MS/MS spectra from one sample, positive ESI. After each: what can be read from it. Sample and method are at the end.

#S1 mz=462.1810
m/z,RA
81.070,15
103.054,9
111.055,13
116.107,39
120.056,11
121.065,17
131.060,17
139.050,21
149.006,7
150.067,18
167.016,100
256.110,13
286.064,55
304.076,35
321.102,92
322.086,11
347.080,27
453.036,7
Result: Fragments: 321.102 C14H17N4O3S+, 286.064 C14H12N3O2S+, 167.016 C8H7O2S+. Likely formula C21H27N5O5S ([M+H]+, ion C21H28N5O5S+). (p = 0.96). RT = 3.0 min.
Possible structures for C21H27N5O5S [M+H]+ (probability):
4-trans-Hydroxyglipizide, Cc1cnc(C(=O)NCCc2ccc(S(=O)(=O)NC(=O)NC3CCC(O)CC3)cc2)cn1: 48%
3-cis-Hydroxyglipizide, Cc1cnc(C(=O)NCCc2ccc(S(=O)(=O)NC(=O)NC3CCCC(O)C3)cc2)cn1: 16%
something else: 36%

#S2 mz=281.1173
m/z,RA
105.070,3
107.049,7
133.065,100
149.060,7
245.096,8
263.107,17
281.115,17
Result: Composition C18H17O3+; not identified further. (p = 0.98). RT = 3.0 min

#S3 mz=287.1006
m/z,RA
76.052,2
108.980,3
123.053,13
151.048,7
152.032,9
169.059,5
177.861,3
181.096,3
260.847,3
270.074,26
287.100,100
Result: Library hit: Phenylacetylglutamine; C13H16N2O4; [M+Na]+; NC(=O)CCC(NC(=O)Cc1ccccc1)C(=O)O. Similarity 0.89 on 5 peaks. RT = 1.6 min

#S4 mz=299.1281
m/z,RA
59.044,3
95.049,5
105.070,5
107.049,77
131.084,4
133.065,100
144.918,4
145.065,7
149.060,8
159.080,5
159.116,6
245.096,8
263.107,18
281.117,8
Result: Level 2: Enterolactone | C18H18O4 | [M+H]+ | O=C1OCC(Cc2cccc(O)c2)C1Cc1cccc(O)c1. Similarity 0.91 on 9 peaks. RT = 3.0 min

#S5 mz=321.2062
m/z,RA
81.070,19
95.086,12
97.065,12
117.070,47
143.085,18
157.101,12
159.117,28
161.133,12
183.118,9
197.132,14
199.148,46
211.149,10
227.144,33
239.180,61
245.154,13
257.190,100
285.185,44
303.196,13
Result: Main product ions: 285.185 C19H25O2+, 257.190 C18H25O+, 239.180 C18H23+, 227.144 C16H19O+, 199.148 C15H19+, 117.070 C9H9+. Likely formula C19H28O4 ([M+H]+, ion C19H29O4+). (p = 0.91). RT = 3.1 min

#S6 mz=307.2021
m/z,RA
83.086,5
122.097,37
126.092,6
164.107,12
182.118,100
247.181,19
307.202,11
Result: Fragments: 247.181 C15H23N2O+, 182.118 C10H16NO2+, 164.107 C10H14NO+, 122.097 C8H12N+. Best ion formula, uncertain: C17H27N2O3+. (p = 0.51). RT = 3.5 min

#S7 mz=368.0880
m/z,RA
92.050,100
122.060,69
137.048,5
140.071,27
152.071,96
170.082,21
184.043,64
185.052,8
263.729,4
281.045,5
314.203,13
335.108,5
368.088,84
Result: Putatively Pantoprazole sulfide (C16H15F2N3O3S, [M+H]+): c1(OC(F)F)ccc2[nH]c(SCc3nccc(OC)c3OC)nc2c1. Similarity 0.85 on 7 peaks. RT = 3.2 min

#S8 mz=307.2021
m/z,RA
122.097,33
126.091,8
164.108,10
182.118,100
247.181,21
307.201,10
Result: Fragments: 182.118 C10H16NO2+, 122.097 C8H12N+. Best ion formula, uncertain: C17H27N2O3+. (p = 0.51). RT = 3.1 min

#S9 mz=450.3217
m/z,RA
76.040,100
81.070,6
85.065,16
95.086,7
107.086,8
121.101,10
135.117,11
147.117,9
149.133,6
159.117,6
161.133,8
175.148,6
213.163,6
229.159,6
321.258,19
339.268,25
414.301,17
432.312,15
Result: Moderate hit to Glycoursodeoxycholic acid, CC(CCC(=O)NCC(=O)O)C1CCC2C3C(O)CC4CC(O)CCC4(C)C3CCC12C; C26H43NO5 as [M+H]+. The formula is firmer than the structure. The isomer glycodeoxycholic acid (CC(CCC(=O)NCC(=O)O)C1CCC2C3CCC4CC(O)CCC4(C)C3CC(O)C12C) fits about as well. RT = 3.8 min

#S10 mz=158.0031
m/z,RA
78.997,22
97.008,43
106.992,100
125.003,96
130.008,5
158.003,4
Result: No annotation. RT = 1.6 min

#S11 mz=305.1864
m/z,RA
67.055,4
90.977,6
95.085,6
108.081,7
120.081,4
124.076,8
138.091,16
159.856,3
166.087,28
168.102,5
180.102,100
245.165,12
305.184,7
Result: Peaks explained: 245.165 C15H21N2O+, 180.102 C10H14NO2+, 166.087 C9H12NO2+, 138.091 C8H12NO+, 124.076 C7H10NO+, 108.081 C7H10N+. Composition C17H25N2O3+; not identified further. (p = 0.98). RT = 2.9 min

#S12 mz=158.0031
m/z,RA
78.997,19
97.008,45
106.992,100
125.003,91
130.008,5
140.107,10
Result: No confident match or formula. RT = 0.8 min

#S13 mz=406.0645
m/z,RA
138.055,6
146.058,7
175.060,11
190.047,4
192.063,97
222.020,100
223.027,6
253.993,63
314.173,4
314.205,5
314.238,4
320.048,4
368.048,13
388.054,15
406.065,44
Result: [M+Na]+, C16H15F2N3O4S, COc1ccnc(CS(=O)c2nc3ccc(OC(F)F)cc3[nH]2)c1OC, Pantoprazole [level 2]. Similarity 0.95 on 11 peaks. RT = 3.0 min

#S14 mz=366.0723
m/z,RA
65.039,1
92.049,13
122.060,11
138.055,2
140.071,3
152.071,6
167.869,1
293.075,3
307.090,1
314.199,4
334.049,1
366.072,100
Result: Main product ions: 122.060 C7H8NO+, 92.049 C6H6N+. Composition C16H14F2N3O3S+; not identified further. (p = 1.00). RT = 3.0 min

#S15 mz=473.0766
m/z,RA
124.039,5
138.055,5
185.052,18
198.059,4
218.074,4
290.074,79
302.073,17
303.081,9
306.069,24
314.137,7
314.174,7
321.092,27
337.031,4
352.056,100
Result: Not annotated. RT = 2.8 min

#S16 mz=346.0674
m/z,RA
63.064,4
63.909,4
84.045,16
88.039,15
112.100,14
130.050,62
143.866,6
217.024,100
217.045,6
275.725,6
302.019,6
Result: Formula only (level 4): C15H11N3O7, [M+H]+. RT = 2.6 min

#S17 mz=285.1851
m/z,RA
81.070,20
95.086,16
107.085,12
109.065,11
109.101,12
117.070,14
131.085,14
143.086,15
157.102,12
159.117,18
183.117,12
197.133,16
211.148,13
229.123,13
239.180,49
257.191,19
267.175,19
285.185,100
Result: Composition C19H25O2+; not identified further. (p = 1.00). RT = 3.1 min

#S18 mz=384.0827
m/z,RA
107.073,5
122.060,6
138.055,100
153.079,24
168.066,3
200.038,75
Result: Main product ions: 200.038 C8H10NO3S+, 138.055 C7H8NO2+, 122.060 C7H8NO+. Neutral formula C16H15F2N3O4S ([M+H]+); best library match Pantoprazole, SMILES n1c(S(=O)Cc2nccc(OC)c2OC)[nH]c2cc(OC(F)F)ccc12. RT = 3.0 min

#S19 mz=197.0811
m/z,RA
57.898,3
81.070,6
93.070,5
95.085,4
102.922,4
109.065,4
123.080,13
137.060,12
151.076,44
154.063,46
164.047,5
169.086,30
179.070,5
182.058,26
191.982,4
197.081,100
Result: Peaks explained: 169.086 C9H13O3+, 151.076 C9H11O2+, 137.060 C8H9O2+, 123.080 C8H11O+, 93.070 C7H9+, 81.070 C6H9+. Likely formula C10H12O4 ([M+H]+, ion C10H13O4+). (p = 0.97). RT = 3.4 min.
Possible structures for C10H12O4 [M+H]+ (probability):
2,6-dimethoxy-3,5-dimethylcyclohexa-2,5-diene-1,4-dione, COC1=C(C)C(=O)C(C)=C(OC)C1=O: 7%
Aurantiogliocladin, COC1=C(OC)C(=O)C(C)=C(C)C1=O: 5%
4,5-dimethoxy-3,6-dimethylcyclohexa-3,5-diene-1,2-dione, COC1=C(C)C(=O)C(=O)C(C)=C1OC: 4%
something else: 84%

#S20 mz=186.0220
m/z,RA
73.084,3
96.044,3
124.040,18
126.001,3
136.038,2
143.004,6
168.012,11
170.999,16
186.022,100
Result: Composition C7H8NO3S+; not identified further. (p = 0.99). RT = 2.9 min

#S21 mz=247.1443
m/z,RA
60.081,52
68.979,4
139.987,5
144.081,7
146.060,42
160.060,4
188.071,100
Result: Composition C14H19N2O2+; not identified further. (p = 1.00). RT = 0.9 min

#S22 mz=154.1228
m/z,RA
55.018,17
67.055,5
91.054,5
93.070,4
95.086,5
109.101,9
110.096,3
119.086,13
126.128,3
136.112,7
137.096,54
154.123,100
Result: Fragments: 137.096 C9H13O+, 119.086 C9H11+, 109.101 C8H13+, 55.018 C3H3O+. Composition C9H16NO+; not identified further. (p = 1.00). RT = 0.8 min

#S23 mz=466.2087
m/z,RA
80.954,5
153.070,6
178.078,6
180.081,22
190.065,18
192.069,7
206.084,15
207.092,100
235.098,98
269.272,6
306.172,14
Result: Assigned ions: 235.098 C14H11N4+, 207.092 C14H11N2+, 190.065 C14H8N+, 180.081 C13H10N+. Likely formula C24H27N5O5 ([M+H]+, ion C24H28N5O5+). Class: Carboxylic acids and derivatives. (p = 0.96). RT = 3.5 min.
Possible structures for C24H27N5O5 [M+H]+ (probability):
CC(C)C(C(=O)O)N(Cc1ccc(-c2ccccc2-c2nn[nH]n2)cc1)C(=O)CCCC(=O)O (in silico): 22%
something else: 78%

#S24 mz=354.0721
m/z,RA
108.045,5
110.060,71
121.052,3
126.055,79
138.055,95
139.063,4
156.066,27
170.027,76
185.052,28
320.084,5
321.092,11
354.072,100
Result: Tentative: 4'-O-Demethyl pantoprazole sulfide (C15H13F2N3O3S, [M+H]+), COc1c(CSc2nc3ccc(OC(F)F)cc3[nH]2)[nH]ccc1=O, or a close isomer. RT = 3.1 min

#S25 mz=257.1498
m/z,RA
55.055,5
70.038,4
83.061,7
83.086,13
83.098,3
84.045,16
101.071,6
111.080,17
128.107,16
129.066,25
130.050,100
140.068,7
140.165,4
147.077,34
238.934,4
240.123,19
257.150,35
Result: Likely formula C12H20N2O4 ([M+H]+, ion C12H21N2O4+). (p = 0.74). RT = 2.4 min.
Possible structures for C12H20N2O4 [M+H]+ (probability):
N(2)-[(2E)-3-methylhex-2-enoyl]-glutamine, CCCC(C)=CC(=O)NC(CCC(N)=O)C(=O)O: 17%
5-amino-2-(hept-2-enoylamino)-5-oxopentanoic acid, CCCCC=CC(=O)NC(CCC(N)=O)C(=O)O (in silico): 6%
something else: 77%

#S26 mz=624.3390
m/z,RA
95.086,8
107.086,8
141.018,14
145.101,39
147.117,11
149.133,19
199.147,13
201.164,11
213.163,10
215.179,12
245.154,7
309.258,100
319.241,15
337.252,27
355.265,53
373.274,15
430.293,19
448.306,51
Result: Peaks explained: 448.306 C26H42NO5+, 309.258 C23H33+, 149.133 C11H17+, 145.101 C11H13+. Likely formula C32H49NO11 ([M+H]+, ion C32H50NO11+). Class: Steroids and steroid derivatives. (p = 0.93). RT = 3.6 min

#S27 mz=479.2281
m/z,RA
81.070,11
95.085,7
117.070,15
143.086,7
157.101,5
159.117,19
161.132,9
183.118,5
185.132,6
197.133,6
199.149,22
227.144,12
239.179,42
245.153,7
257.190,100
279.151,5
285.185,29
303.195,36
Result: Best ion formula, uncertain: C25H35O9+. (p = 0.66). RT = 3.1 min

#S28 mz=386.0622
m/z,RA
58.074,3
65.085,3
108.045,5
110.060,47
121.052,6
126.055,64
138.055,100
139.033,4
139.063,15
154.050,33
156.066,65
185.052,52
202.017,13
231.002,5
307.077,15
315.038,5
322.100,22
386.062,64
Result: Likely formula C15H13F2N3O5S ([M+H]+, ion C15H14F2N3O5S+). (p = 0.95). RT = 2.8 min.
Possible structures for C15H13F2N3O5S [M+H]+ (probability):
COc1c(CS(=O)(=O)c2nc3ccc(OC(F)F)cc3[nH]2)[nH]ccc1=O (in silico): 18%
something else: 82%

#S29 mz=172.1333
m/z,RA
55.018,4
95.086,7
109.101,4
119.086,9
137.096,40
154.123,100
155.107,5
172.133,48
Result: Neutral formula C9H17NO2 ([M+H]+); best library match gabapentin, SMILES NCC1(CC(=O)O)CCCCC1. RT = 1.0 min

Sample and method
Source: Homo sapiens
Acquired on: Q Exactive
Sample metadata: material: plasma; clinical group: osteoarthritis
Project: 05122022 Osteoarthritis plasma
Tags: plasma, arthritis
Accession: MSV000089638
